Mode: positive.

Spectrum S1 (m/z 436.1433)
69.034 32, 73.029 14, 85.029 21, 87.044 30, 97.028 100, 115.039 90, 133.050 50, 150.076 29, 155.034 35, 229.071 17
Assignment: Ion formula C17H26NO12+; adduct and structure open. RT 84 s.
Assigned peaks: m/z 229.071 C10H13O6+; m/z 155.034 C7H7O4+; m/z 150.076 C5H12NO4+; m/z 133.050 C5H9O4+; m/z 115.039 C5H7O3+; m/z 97.028 C5H5O2+; m/z 87.044 C4H7O2+; m/z 85.029 C4H5O2+; m/z 73.029 C3H5O2+; m/z 69.034 C4H5O+

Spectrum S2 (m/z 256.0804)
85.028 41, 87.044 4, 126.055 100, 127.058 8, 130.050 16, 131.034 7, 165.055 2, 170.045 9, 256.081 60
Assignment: Ion formula C11H14NO6+; adduct and structure open. Likely class: Carboxylic acids and derivatives. RT 22 s.
Assigned peaks: m/z 256.081 precursor; m/z 170.045 C7H8NO4+ loss of C4H6O2; m/z 131.034 C5H7O4+; m/z 130.050 C5H8NO3+; m/z 126.055 C6H8NO2+; m/z 85.028 C4H5O2+
Ranked candidates for C11H13NO6 [M+H]+: 0.35 Diroximel, COC(=O)C=CC(=O)OCCN1C(=O)CCC1=O; 0.20 2-(3-hydroxy-2-methyl-4-oxo-1-pyridinyl)pentanedioic acid, Cc1c(O)c(=O)ccn1C(CCC(=O)O)C(=O)O; 0.45 none of these

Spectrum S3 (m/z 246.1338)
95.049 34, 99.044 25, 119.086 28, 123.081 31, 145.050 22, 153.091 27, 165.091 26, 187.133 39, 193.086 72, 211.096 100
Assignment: Likely formula C11H16O5 ([M+NH4]+, ion C11H20NO5+). RT 96 s.
Assigned peaks: m/z 211.096 C11H15O4+ loss of H2O + NH3; m/z 193.086 C11H13O3+ loss of 2 H2O + NH3; m/z 187.133 C10H19O3+ loss of CHNO2; m/z 165.091 C10H13O2+ loss of CH7NO3; m/z 153.091 C9H13O2+ loss of C2H7NO3; m/z 145.050 C6H9O4+; m/z 119.086 C9H11+; m/z 99.044 C5H7O2+; m/z 95.049 C6H7O+

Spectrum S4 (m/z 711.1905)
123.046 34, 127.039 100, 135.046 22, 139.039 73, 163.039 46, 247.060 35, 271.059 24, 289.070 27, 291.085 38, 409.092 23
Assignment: Likely formula C35H34O16 ([M+H]+, ion C35H35O16+). Likely class: Flavonoids. RT 85 s.
Assigned peaks: m/z 409.092 C22H17O8+; m/z 291.085 C15H15O6+; m/z 289.070 C15H13O6+; m/z 271.059 C15H11O5+; m/z 247.060 C13H11O5+; m/z 163.039 C9H7O3+; m/z 139.039 C7H7O3+; m/z 127.039 C6H7O3+; m/z 123.046 C7H7O2+
Ranked candidates for C35H34O16 [M+H]+: 0.16 Oc1cc(O)c2c(c1)OC(c1ccc(O)c(O)c1)C(OC1OCC(O)C(O)C1O)C2c1c(O)cc(O)c2c1OC(c1ccc(O)c(O)c1)C(O)C2 (in silico); 0.06 Oc1cc(O)c2c(c1)OC(c1ccc(O)c(O)c1)C(O)C2c1c(OC2OCC(O)C(O)C2O)cc(O)c2c1OC(c1ccc(O)c(O)c1)C(O)C2; 0.78 none of these

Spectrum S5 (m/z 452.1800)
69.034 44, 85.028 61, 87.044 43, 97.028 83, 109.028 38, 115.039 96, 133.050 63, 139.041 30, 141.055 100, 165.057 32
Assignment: Ion formula C18H30NO12+; adduct and structure open. RT 28 s.
Assigned peaks: m/z 141.055 C7H9O3+; m/z 139.041 C7H7O3+; m/z 133.050 C5H9O4+; m/z 115.039 C5H7O3+; m/z 109.028 C6H5O2+; m/z 97.028 C5H5O2+; m/z 87.044 C4H7O2+; m/z 85.028 C4H5O2+; m/z 69.034 C4H5O+

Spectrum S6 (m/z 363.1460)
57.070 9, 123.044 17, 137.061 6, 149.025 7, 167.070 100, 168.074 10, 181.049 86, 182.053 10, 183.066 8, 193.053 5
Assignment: Likely formula C19H22O7 ([M+H]+, ion C19H23O7+). RT 88 s.
Assigned peaks: m/z 183.066 C9H11O4+; m/z 181.049 C9H9O4+; m/z 167.070 C9H11O3+; m/z 149.025 C8H5O3+; m/z 123.044 C7H7O2+; m/z 57.070 C4H9+

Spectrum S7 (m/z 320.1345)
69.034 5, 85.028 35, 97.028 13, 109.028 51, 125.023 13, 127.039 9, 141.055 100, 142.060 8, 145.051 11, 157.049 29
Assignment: Likely formula C13H18O8 ([M+NH4]+, ion C13H22NO8+). Likely class: Organooxygen compounds. RT 26 s.
Assigned peaks: m/z 157.049 C7H9O4+; m/z 141.055 C7H9O3+; m/z 127.039 C6H7O3+; m/z 125.023 C6H5O3+; m/z 109.028 C6H5O2+; m/z 97.028 C5H5O2+; m/z 85.028 C4H5O2+; m/z 69.034 C4H5O+
Ranked candidates for C13H18O8 [M+NH4]+: 0.26 Methoxybenzenediol + O-Hex, COc1cc(O)ccc1OC1OC(CO)C(O)C(O)C1O; 0.13 COc1cc(O)cc(OC2OC(CO)C(O)C(O)C2O)c1; 0.12 Tachioside, COc1cc(OC2OC(CO)C(O)C(O)C2O)ccc1O; 0.07 COc1ccc(O)c(OC2OC(CO)C(O)C(O)C2O)c1; 0.06 COc1c(O)cccc1OC1OC(CO)C(O)C(O)C1O; 0.36 none of these

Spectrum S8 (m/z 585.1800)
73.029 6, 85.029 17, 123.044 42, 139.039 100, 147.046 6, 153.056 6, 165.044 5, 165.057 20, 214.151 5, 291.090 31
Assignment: Ion formula C26H33O15+; adduct and structure open. Likely class: Flavonoids. RT 44 s.
Assigned peaks: m/z 291.090 C8H19O11+; m/z 153.056 C8H9O3+; m/z 139.039 C7H7O3+; m/z 123.044 C7H7O2+; m/z 85.029 C4H5O2+; m/z 73.029 C3H5O2+

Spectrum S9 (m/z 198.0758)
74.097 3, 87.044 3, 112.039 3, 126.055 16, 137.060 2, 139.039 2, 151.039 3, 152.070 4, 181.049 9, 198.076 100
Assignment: Ion formula C9H12NO4+; adduct and structure open. RT 21 s.
Assigned peaks: m/z 198.076 precursor; m/z 181.049 C9H9O4+ loss of NH3; m/z 152.070 C8H10NO2+ loss of CH2O2; m/z 151.039 C8H7O3+ loss of CH5NO; m/z 139.039 C7H7O3+ loss of C2H5NO; m/z 137.060 C8H9O2+ loss of CH3NO2; m/z 126.055 C6H8NO2+ loss of C3H4O2; m/z 112.039 C5H6NO2+ loss of C4H6O2; m/z 87.044 C4H7O2+

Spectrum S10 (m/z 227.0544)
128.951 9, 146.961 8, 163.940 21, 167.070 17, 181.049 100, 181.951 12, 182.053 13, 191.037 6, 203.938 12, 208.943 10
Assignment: Likely formula C10H10O6 ([M+H]+, ion C10H11O6+). RT 31 s.
Assigned peaks: m/z 181.049 C9H9O4+ loss of CH2O2

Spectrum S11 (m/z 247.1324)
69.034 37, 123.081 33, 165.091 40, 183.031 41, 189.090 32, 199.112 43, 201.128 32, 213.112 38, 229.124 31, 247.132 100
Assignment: Ion formula C15H19O3+; adduct and structure open. RT 84 s.
Assigned peaks: m/z 247.132 precursor; m/z 229.124 C15H17O2+ loss of H2O; m/z 201.128 C14H17O+ loss of CH2O2; m/z 199.112 C14H15O+ loss of CH4O2; m/z 189.090 C12H13O2+ loss of C3H6O; m/z 165.091 C10H13O2+ loss of C5H6O; m/z 69.034 C4H5O+

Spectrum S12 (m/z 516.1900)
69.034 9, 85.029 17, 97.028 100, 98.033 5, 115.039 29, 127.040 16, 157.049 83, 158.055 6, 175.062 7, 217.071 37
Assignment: Likely formula C19H30O15 ([M+NH4]+, ion C19H34NO15+). RT 50 s.
Assigned peaks: m/z 217.071 C9H13O6+; m/z 175.062 C7H11O5+; m/z 157.049 C7H9O4+; m/z 127.040 C6H7O3+; m/z 115.039 C5H7O3+; m/z 97.028 C5H5O2+; m/z 85.029 C4H5O2+; m/z 69.034 C4H5O+

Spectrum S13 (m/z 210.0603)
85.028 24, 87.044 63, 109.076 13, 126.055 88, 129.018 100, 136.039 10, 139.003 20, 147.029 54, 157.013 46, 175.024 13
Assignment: Likely formula C6H8O7 ([M+NH4]+, ion C6H12NO7+). RT 21 s.
Assigned peaks: m/z 175.024 C6H7O6+ loss of H2O + NH3; m/z 157.013 C6H5O5+ loss of 2 H2O + NH3; m/z 147.029 C5H7O5+ loss of CH5NO2; m/z 129.018 C5H5O4+ loss of CH7NO3; m/z 87.044 C4H7O2+; m/z 85.028 C4H5O2+
Ranked candidates for C6H8O7 [M+NH4]+: 0.49 Citric acid, O=C(O)CC(O)(CC(=O)O)C(=O)O; 0.04 3,5,6-trihydroxy-4-oxooxane-2-carboxylic acid, O=C1C(O)C(O)OC(C(=O)O)C1O; 0.04 Glucaro-1,4-lactone, O=C1OC(C(O)C(=O)O)C(O)C1O; 0.03 2-(dioxiran-3-ylmethyl)-2-hydroxybutanedioic acid, O=C(O)CC(O)(CC1OO1)C(=O)O; 0.40 none of these

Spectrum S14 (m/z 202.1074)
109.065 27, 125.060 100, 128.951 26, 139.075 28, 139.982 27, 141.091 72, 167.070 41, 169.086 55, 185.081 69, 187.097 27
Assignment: Ion formula C9H16NO4+; adduct and structure open. RT 45 s.
Assigned peaks: m/z 185.081 C9H13O4+ loss of NH3; m/z 167.070 C9H11O3+ loss of H2O + NH3; m/z 141.091 C8H13O2+ loss of CH3NO2; m/z 139.075 C8H11O2+ loss of CH5NO2; m/z 125.060 C7H9O2+ loss of C2H7NO2; m/z 109.065 C7H9O+ loss of C2H7NO3

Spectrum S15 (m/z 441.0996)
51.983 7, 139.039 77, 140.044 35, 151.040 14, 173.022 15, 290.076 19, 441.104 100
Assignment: Likely formula C17H22O12 ([M+Na]+, ion C17H22NaO12+). This ion alone may not settle the call. RT 86 s.
Assigned peaks: m/z 441.104 precursor; m/z 151.040 C8H7O3+; m/z 139.039 C7H7O3+

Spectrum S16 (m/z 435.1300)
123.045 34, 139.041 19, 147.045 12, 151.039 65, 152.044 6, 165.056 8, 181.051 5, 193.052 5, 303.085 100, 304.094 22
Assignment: Level 3: related to the [M+H]+ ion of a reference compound, OCC1OC(Oc2cc(O)c3c(c2)OC(c2ccc(O)c(O)c2)C(O)C3)C(O)C1O, with +C (+12.0000 Da). So [M+H]+ of C21H22O10. The formula is firmer than the structure. RT 34 s.
Assigned peaks: m/z 303.085 C16H15O6+; m/z 181.051 C9H9O4+; m/z 165.056 C9H9O3+; m/z 151.039 C8H7O3+; m/z 147.045 C9H7O2+; m/z 123.045 C7H7O2+

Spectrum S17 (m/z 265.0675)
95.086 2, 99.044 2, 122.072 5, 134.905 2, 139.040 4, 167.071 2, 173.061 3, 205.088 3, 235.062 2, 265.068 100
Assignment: Likely formula C11H14O6 ([M+Na]+, ion C11H14NaO6+). Likely class: Organooxygen compounds. This ion alone may not settle the call. RT 64 s.
Assigned peaks: m/z 265.068 precursor; m/z 173.061 C11H9O2+ loss of H5NaO4; m/z 167.071 C9H11O3+ loss of C2H3NaO3; m/z 139.040 C7H7O3+; m/z 99.044 C5H7O2+; m/z 95.086 C7H11+

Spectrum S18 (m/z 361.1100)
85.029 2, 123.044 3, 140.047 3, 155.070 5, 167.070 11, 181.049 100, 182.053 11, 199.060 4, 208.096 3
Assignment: Likely formula C15H20O10 ([M+H]+, ion C15H21O10+). RT 95 s.
Assigned peaks: m/z 199.060 C9H11O5+; m/z 181.049 C9H9O4+; m/z 167.070 C9H11O3+; m/z 155.070 C8H11O3+
Ranked candidates for C15H20O10 [M+H]+: 0.32 COc1cc(C(=O)OCC2OC(O)C(O)C(O)C2O)cc(OC)c1O; 0.05 COc1cc(C(=O)C2(O)OC(CO)C(O)C(O)C2O)cc(OC)c1O; 0.03 COc1cc(C(=O)OCC(O)C(O)C(O)C(O)C=O)cc(OC)c1O (in silico); 0.60 none of these

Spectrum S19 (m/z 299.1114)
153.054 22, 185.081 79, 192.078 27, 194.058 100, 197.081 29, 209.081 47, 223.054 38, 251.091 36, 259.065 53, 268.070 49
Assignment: Ion formula C14H19O7+; adduct and structure open. RT 99 s.
Assigned peaks: m/z 251.091 C13H15O5+ loss of CH4O2; m/z 209.081 C11H13O4+ loss of C3H6O3; m/z 197.081 C10H13O4+; m/z 185.081 C9H13O4+; m/z 153.054 C8H9O3+

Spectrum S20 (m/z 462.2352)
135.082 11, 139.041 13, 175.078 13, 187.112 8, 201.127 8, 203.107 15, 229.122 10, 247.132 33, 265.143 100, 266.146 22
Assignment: Likely formula C21H32O10 ([M+NH4]+, ion C21H36NO10+). Likely class: Prenol lipids. RT 80 s.
Assigned peaks: m/z 265.143 C15H21O4+; m/z 247.132 C15H19O3+; m/z 229.122 C15H17O2+; m/z 203.107 C13H15O2+; m/z 201.127 C14H17O+; m/z 187.112 C13H15O+
Ranked candidates for C21H32O10 [M+NH4]+: 0.28 dihydrophaseic acid 4-O-glucoside, CC(C=CC1(O)C2(C)COC1(C)CC(OC1OC(CO)C(O)C(O)C1O)C2)=CC(=O)O; 0.05 CC1C2(OC3OC(CO)C(O)C(O)C3O)CC34CC(=O)OC3(CC(O)C4C)C1(C)CO2; 0.67 none of these

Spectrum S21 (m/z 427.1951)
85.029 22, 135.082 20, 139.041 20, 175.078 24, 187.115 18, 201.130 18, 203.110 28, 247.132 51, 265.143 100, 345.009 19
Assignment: Likely formula C21H30O9 ([M+H]+, ion C21H31O9+). RT 81 s.
Assigned peaks: m/z 265.143 C15H21O4+; m/z 247.132 C15H19O3+; m/z 135.082 C9H11O+; m/z 85.029 C4H5O2+

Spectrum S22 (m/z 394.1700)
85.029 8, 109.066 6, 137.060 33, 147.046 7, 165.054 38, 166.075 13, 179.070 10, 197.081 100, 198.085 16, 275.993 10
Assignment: Likely formula C16H24O10 ([M+NH4]+, ion C16H28NO10+). RT 24 s.
Assigned peaks: m/z 197.081 C10H13O4+; m/z 179.070 C10H11O3+; m/z 165.054 C9H9O3+; m/z 137.060 C8H9O2+; m/z 109.066 C7H9O+; m/z 85.029 C4H5O2+
Ranked candidates for C16H24O10 [M+NH4]+: 0.06 Guaiacylglycerol 2-glucoside, COc1cc(C(O)C(CO)OC2OC(CO)C(O)C(O)C2O)ccc1O; 0.06 COc1cc(C(O)C(O)CO)ccc1OC1OC(CO)C(O)C(O)C1O; 0.88 none of these

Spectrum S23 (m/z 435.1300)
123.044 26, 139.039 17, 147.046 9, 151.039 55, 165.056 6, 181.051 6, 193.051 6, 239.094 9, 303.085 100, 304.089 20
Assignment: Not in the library, but it fragments like a known compound (OCC1OC(Oc2cc(O)c3c(c2)OC(c2ccc(O)c(O)c2)C(O)C3)C(O)C1O) offset by +12.0000 = +C. That gives C21H22O10 ([M+H]+). The formula is firmer than the structure. RT 68 s.
Assigned peaks: m/z 303.085 C16H15O6+; m/z 193.051 C10H9O4+; m/z 181.051 C9H9O4+; m/z 165.056 C9H9O3+; m/z 151.039 C8H7O3+; m/z 139.039 C7H7O3+; m/z 123.044 C7H7O2+

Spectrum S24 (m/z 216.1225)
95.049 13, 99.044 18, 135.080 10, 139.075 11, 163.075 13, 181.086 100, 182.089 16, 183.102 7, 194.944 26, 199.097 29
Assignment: Likely formula C10H14O4 ([M+NH4]+, ion C10H18NO4+). RT 100 s.
Assigned peaks: m/z 199.097 C10H15O4+ loss of NH3; m/z 181.086 C10H13O3+ loss of H2O + NH3; m/z 163.075 C10H11O2+ loss of 2 H2O + NH3; m/z 139.075 C8H11O2+ loss of C2H7NO2; m/z 135.080 C9H11O+ loss of CH7NO3; m/z 99.044 C5H7O2+; m/z 95.049 C6H7O+
Ranked candidates for C10H14O4 [M+NH4]+: 0.15 1-(2-methyl-5-oxooxolan-2-yl)pentane-1,4-dione, CC(=O)CCC(=O)C1(C)CCC(=O)O1; 0.03 5-methyl-5-[(5-oxooxolan-2-yl)methyl]oxolan-2-one, CC1(CC2CCC(=O)O2)CCC(=O)O1; 0.82 none of these

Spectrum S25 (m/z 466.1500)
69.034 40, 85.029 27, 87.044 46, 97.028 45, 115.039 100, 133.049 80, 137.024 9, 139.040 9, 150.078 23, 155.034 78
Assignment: Likely formula C18H24O13 ([M+NH4]+, ion C18H28NO13+). RT 44 s.
Assigned peaks: m/z 155.034 C7H7O4+; m/z 139.040 C7H7O3+; m/z 137.024 C7H5O3+; m/z 133.049 C5H9O4+; m/z 115.039 C5H7O3+; m/z 97.028 C5H5O2+; m/z 87.044 C4H7O2+; m/z 85.029 C4H5O2+; m/z 69.034 C4H5O+
Ranked candidates for C18H24O13 [M+NH4]+: 0.13 O=C(OC1OC(COC2OCC(O)(CO)C2O)C(O)C(O)C1O)c1ccc(O)c(O)c1; 0.04 O=C(O)c1ccc(O)c(OC2OC(COC3OCC(O)(CO)C3O)C(O)C(O)C2O)c1 (in silico); 0.04 O=C(O)c1ccc(OC2OC(COC3OCC(O)(CO)C3O)C(O)C(O)C2O)c(O)c1 (in silico); 0.79 none of these

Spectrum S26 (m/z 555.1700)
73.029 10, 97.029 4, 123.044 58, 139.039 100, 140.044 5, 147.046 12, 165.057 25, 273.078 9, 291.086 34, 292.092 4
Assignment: Likely formula C25H30O14 ([M+H]+, ion C25H31O14+). Likely class: Flavonoids. RT 86 s.
Assigned peaks: m/z 291.086 C15H15O6+; m/z 273.078 C15H13O5+; m/z 139.039 C7H7O3+; m/z 123.044 C7H7O2+; m/z 73.029 C3H5O2+

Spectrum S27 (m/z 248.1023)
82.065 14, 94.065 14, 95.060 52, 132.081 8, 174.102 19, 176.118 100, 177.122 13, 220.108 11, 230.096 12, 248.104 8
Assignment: Ion formula C12H14N3O3+; adduct and structure open. Likely class: Carboxylic acids and derivatives. RT 23 s.
Assigned peaks: m/z 248.104 precursor; m/z 220.108 C11H14N3O2+ loss of CO; m/z 176.118 C10H14N3+ loss of C2O3; m/z 174.102 C10H12N3+ loss of C2H2O3; m/z 132.081 C9H10N+; m/z 95.060 C5H7N2+; m/z 94.065 C6H8N+; m/z 82.065 C5H8N+

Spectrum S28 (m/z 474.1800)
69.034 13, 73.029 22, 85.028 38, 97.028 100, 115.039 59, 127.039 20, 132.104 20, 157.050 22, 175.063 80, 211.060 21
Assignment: Ion formula C17H32NO14+; adduct and structure open. Likely class: Organooxygen compounds. RT 23 s.
Assigned peaks: m/z 211.060 C10H11O5+; m/z 157.050 C7H9O4+; m/z 127.039 C6H7O3+; m/z 115.039 C5H7O3+; m/z 97.028 C5H5O2+; m/z 85.028 C4H5O2+; m/z 73.029 C3H5O2+; m/z 69.034 C4H5O+

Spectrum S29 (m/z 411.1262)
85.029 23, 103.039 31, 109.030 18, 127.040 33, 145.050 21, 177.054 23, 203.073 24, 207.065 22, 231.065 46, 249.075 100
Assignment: Ion formula C19H23O10+; adduct and structure open. RT 99 s.
Assigned peaks: m/z 249.075 C13H13O5+; m/z 231.065 C13H11O4+; m/z 207.065 C11H11O4+; m/z 177.054 C10H9O3+; m/z 145.050 C6H9O4+; m/z 127.040 C6H7O3+; m/z 109.030 C6H5O2+; m/z 103.039 C4H7O3+; m/z 85.029 C4H5O2+

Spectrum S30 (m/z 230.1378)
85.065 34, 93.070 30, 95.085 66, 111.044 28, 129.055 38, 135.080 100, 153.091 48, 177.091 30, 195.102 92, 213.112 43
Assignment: Ion formula C11H20NO4+; adduct and structure open. RT 92 s.
Assigned peaks: m/z 213.112 C11H17O4+ loss of NH3; m/z 195.102 C11H15O3+ loss of H2O + NH3; m/z 177.091 C11H13O2+ loss of 2 H2O + NH3; m/z 153.091 C9H13O2+ loss of C2H7NO2; m/z 135.080 C9H11O+ loss of C2H9NO3; m/z 129.055 C6H9O3+; m/z 111.044 C6H7O2+; m/z 95.085 C7H11+; m/z 93.070 C7H9+; m/z 85.065 C5H9O+

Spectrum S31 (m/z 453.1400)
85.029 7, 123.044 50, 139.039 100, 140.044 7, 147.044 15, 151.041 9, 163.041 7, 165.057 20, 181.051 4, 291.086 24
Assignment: Likely formula C21H24O11 ([M+H]+, ion C21H25O11+). Likely class: Flavonoids. RT 33 s.
Assigned peaks: m/z 291.086 C15H15O6+; m/z 147.044 C9H7O2+; m/z 139.039 C7H7O3+; m/z 123.044 C7H7O2+; m/z 85.029 C4H5O2+
Ranked candidates for C21H24O11 [M+H]+: 0.50 Catechin 7-O-glucopyranoside, OCC1OC(Oc2cc(O)c3c(c2)OC(c2ccc(O)c(O)c2)C(O)C3)C(O)C(O)C1O; 0.17 Catechin-5-O-glucoside, OCC1OC(Oc2cc(O)cc3c2CC(O)C(c2ccc(O)c(O)c2)O3)C(O)C(O)C1O; 0.07 Catechin 4'-O-glucopyranoside, OCC1OC(Oc2ccc(C3Oc4cc(O)cc(O)c4CC3O)cc2O)C(O)C(O)C1O; 0.05 Catechin 3'-glucoside, OCC1OC(Oc2cc(C3Oc4cc(O)cc(O)c4CC3O)ccc2O)C(O)C(O)C1O; 0.21 none of these

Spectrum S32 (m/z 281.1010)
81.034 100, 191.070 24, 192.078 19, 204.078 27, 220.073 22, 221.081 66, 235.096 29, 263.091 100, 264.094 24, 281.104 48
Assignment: Ion formula C14H17O6+; adduct and structure open. RT 99 s.
Assigned peaks: m/z 281.104 precursor; m/z 263.091 C14H15O5+ loss of H2O; m/z 235.096 C13H15O4+ loss of CH2O2; m/z 221.081 C12H13O4+ loss of C2H4O2; m/z 191.070 C11H11O3+ loss of C3H6O3; m/z 81.034 C5H5O+

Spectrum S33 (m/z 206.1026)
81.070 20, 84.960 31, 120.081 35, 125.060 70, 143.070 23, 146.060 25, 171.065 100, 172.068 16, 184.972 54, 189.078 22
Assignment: Likely formula C8H12O5 ([M+NH4]+, ion C8H16NO5+). RT 29 s.
Assigned peaks: m/z 171.065 C8H11O4+ loss of H2O + NH3; m/z 143.070 C7H11O3+ loss of CH5NO2; m/z 125.060 C7H9O2+ loss of CH7NO3; m/z 81.070 C6H9+

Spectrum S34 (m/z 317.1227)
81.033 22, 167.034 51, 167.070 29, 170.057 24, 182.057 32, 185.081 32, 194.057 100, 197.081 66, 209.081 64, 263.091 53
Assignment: Likely formula C14H20O8 ([M+H]+, ion C14H21O8+). RT 99 s.
Assigned peaks: m/z 263.091 C14H15O5+ loss of 3 H2O; m/z 209.081 C11H13O4+; m/z 197.081 C10H13O4+; m/z 185.081 C9H13O4+; m/z 167.070 C9H11O3+; m/z 167.034 C8H7O4+; m/z 81.033 C5H5O+

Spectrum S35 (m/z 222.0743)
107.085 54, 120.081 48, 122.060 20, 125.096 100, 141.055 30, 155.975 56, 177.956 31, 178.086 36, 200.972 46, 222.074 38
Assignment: Ion formula C9H13NNaO4+; adduct and structure open. This ion alone may not settle the call. RT 28 s.
Assigned peaks: m/z 222.074 precursor; m/z 141.055 C7H9O3+ loss of C2H4NNaO; m/z 122.060 C7H8NO+; m/z 120.081 C8H10N+; m/z 107.085 C8H11+

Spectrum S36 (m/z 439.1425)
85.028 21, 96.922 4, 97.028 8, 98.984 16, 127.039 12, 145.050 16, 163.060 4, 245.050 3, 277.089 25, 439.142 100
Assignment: Likely formula C15H28O13 ([M+Na]+, ion C15H28NaO13+). RT 17 s.
Assigned peaks: m/z 439.142 precursor; m/z 277.089 C9H18NaO8+; m/z 245.050 C6H13O10+; m/z 163.060 C6H11O5+; m/z 145.050 C6H9O4+; m/z 127.039 C6H7O3+; m/z 97.028 C5H5O2+; m/z 85.028 C4H5O2+

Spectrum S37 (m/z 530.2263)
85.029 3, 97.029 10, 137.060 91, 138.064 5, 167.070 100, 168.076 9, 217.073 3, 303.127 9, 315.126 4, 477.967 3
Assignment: Likely formula C24H32O12 ([M+NH4]+, ion C24H36NO12+). RT 43 s.
Assigned peaks: m/z 303.127 C10H23O10+; m/z 167.070 C9H11O3+; m/z 137.060 C8H9O2+; m/z 97.029 C5H5O2+

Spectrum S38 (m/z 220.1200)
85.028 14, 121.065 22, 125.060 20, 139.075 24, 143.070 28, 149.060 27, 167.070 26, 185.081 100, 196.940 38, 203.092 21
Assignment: Likely formula C9H14O5 ([M+NH4]+, ion C9H18NO5+). RT 33 s.
Assigned peaks: m/z 203.092 C9H15O5+ loss of NH3; m/z 185.081 C9H13O4+ loss of H2O + NH3; m/z 167.070 C9H11O3+ loss of 2 H2O + NH3; m/z 149.060 C9H9O2+ loss of H9NO3; m/z 143.070 C7H11O3+ loss of C2H7NO2; m/z 139.075 C8H11O2+ loss of CH7NO3; m/z 125.060 C7H9O2+ loss of C2H9NO3; m/z 121.065 C8H9O+ loss of CH9NO4; m/z 85.028 C4H5O2+

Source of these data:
Source: Homo sapiens
MS platform: Q Exactive
Preparation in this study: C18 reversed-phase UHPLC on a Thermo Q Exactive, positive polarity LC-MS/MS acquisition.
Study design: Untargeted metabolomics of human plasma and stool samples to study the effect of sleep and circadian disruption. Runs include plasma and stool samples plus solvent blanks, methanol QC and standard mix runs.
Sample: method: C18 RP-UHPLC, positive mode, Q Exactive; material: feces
Study: ONR HumanStudy
